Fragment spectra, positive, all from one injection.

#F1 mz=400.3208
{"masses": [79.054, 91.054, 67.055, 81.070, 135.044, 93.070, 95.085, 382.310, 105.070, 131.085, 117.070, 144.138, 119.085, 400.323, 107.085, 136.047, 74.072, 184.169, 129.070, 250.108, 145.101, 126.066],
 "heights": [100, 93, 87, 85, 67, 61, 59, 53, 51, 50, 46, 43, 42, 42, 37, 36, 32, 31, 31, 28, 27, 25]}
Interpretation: The ion is C26H42NO2+. Retention 234 s.

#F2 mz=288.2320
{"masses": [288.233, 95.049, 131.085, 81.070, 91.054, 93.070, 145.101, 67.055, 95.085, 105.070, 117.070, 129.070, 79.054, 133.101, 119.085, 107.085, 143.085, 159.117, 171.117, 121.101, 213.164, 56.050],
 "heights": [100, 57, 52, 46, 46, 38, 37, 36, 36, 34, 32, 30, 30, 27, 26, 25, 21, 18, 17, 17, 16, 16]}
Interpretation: The ion is C19H30NO+. Retention 234 s.

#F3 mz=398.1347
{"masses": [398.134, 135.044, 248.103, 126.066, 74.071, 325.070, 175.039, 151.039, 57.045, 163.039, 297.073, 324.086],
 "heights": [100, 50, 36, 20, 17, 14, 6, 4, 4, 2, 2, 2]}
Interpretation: Tentative composition C20H20N3O6+. Another ion of the same compound would help confirm this. Retention 234 s.

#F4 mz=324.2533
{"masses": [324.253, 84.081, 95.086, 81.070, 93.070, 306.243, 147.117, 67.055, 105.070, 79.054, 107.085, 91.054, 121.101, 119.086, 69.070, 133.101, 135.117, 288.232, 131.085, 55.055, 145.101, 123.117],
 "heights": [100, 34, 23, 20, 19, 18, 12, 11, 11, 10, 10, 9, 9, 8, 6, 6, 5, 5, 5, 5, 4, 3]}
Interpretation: The ion is C19H34NO3+. Retention 235 s.

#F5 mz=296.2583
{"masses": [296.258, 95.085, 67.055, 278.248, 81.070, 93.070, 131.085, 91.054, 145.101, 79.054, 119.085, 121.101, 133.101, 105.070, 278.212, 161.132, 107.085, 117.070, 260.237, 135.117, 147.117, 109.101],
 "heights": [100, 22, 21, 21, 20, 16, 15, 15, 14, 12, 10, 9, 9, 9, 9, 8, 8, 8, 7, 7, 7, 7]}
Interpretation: The ion is C18H34NO2+. Retention 235 s.

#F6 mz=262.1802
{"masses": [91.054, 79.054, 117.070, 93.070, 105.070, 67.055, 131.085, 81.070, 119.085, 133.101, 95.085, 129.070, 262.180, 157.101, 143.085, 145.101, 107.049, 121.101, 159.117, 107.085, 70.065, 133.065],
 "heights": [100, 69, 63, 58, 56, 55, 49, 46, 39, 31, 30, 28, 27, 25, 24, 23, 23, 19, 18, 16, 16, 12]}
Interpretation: The ion is C16H24NO2+. Retention 236 s.

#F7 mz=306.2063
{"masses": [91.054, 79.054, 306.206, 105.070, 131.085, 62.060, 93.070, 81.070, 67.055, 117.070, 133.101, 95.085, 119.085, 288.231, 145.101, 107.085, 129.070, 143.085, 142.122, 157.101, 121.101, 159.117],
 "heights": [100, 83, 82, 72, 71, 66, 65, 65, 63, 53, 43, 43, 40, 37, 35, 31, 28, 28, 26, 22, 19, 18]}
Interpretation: The ion is C18H28NO3+. Retention 238 s.

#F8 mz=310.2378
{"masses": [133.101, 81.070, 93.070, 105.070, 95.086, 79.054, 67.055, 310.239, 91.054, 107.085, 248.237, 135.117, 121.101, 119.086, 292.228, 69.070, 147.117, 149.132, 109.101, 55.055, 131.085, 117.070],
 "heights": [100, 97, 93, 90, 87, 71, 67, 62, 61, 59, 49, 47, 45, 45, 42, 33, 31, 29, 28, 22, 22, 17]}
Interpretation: The ion is C18H32NO3+. Retention 238 s.

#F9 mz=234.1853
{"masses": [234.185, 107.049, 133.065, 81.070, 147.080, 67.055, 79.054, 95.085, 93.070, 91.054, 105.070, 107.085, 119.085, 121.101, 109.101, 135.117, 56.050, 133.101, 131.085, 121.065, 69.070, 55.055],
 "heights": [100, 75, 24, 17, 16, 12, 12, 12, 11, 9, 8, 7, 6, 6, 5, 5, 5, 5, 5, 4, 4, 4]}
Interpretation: The ion is C15H24NO+. Retention 238 s.

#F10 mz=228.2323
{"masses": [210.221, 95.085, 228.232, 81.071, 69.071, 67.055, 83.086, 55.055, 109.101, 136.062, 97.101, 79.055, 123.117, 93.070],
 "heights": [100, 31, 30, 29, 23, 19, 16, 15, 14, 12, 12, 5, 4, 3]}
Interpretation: The ion is C14H30NO+. Another ion of the same compound would help confirm this. Retention 239 s.

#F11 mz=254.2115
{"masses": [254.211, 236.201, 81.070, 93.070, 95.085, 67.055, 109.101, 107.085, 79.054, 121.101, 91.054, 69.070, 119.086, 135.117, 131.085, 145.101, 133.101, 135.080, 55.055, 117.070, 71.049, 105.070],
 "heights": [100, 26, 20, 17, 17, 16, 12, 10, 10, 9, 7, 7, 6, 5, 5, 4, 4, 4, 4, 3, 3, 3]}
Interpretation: The ion is C15H28NO2+. Retention 240 s.

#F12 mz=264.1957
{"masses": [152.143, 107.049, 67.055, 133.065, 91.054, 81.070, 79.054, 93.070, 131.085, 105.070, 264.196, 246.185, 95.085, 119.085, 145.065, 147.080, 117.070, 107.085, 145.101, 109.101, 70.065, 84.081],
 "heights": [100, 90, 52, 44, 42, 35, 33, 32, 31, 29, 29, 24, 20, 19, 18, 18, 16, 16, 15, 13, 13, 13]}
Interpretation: The ion is C16H26NO2+. Retention 241 s.

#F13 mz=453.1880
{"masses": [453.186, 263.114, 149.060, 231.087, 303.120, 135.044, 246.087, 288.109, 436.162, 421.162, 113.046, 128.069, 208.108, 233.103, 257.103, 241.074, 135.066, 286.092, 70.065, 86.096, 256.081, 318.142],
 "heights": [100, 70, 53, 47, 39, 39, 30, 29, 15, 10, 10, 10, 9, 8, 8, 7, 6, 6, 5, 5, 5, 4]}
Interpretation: Ion C22H25N6O5+, likely [M+H]+ of C22H24N6O5; structure open. Retention 242 s.

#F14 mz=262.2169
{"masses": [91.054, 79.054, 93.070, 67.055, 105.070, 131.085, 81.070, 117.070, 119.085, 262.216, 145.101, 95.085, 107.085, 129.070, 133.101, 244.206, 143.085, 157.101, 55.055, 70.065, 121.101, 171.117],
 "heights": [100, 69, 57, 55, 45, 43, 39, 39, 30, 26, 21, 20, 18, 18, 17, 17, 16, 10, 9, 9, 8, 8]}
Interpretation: The ion is C17H28NO+. Retention 244 s.

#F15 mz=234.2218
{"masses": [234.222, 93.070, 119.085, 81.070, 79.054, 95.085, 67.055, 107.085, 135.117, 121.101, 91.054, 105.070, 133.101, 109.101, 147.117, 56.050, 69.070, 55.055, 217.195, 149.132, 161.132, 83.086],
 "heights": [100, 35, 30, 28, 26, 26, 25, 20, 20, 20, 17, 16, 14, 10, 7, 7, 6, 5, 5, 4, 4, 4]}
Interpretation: The ion is C16H28N+. Retention 245 s.

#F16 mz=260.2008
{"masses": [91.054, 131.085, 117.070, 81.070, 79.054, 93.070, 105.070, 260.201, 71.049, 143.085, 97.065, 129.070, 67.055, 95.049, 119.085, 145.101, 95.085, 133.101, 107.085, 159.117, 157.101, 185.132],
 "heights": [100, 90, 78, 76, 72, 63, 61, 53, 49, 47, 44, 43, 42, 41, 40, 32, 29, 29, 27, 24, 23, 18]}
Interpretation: The ion is C17H26NO+. Retention 245 s.

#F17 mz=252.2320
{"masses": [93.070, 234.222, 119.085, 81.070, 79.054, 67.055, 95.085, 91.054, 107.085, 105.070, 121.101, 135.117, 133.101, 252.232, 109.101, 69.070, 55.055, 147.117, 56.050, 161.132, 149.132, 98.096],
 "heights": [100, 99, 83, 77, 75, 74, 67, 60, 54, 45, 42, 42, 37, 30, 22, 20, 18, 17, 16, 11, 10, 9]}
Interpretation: The ion is C16H30NO+. Retention 246 s.

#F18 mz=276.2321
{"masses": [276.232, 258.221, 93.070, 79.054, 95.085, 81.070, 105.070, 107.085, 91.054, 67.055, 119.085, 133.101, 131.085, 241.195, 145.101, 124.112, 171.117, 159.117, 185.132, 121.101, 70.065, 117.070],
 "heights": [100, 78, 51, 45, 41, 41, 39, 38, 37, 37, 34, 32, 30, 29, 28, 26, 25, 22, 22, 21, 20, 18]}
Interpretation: The ion is C18H30NO+. Retention 248 s.

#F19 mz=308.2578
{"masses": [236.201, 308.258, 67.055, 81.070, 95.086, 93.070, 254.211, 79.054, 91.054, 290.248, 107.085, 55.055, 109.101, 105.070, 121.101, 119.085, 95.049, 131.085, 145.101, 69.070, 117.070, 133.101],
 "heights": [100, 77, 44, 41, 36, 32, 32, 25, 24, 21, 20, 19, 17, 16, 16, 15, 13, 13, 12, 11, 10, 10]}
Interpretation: Tentative composition C19H34NO2+. Retention 251 s.

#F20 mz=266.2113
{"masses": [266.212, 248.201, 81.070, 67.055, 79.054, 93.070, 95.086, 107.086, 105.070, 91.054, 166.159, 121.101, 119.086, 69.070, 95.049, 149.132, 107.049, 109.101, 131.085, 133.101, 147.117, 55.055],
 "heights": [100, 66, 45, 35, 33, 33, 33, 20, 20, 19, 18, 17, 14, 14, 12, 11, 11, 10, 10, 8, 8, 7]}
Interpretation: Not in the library, but it fragments like rosiptor (C=C1CCC2C(CN)C(C3(C)CCC(O)CC3CO)CCC12C) offset by -56.0626 = -C4H8. 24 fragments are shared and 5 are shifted. That gives C16H27NO2 ([M+H]+). The link is tentative. Retention 253 s.

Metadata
Source given for the study: environmental samples
Acquired on: Q Exactive
Method: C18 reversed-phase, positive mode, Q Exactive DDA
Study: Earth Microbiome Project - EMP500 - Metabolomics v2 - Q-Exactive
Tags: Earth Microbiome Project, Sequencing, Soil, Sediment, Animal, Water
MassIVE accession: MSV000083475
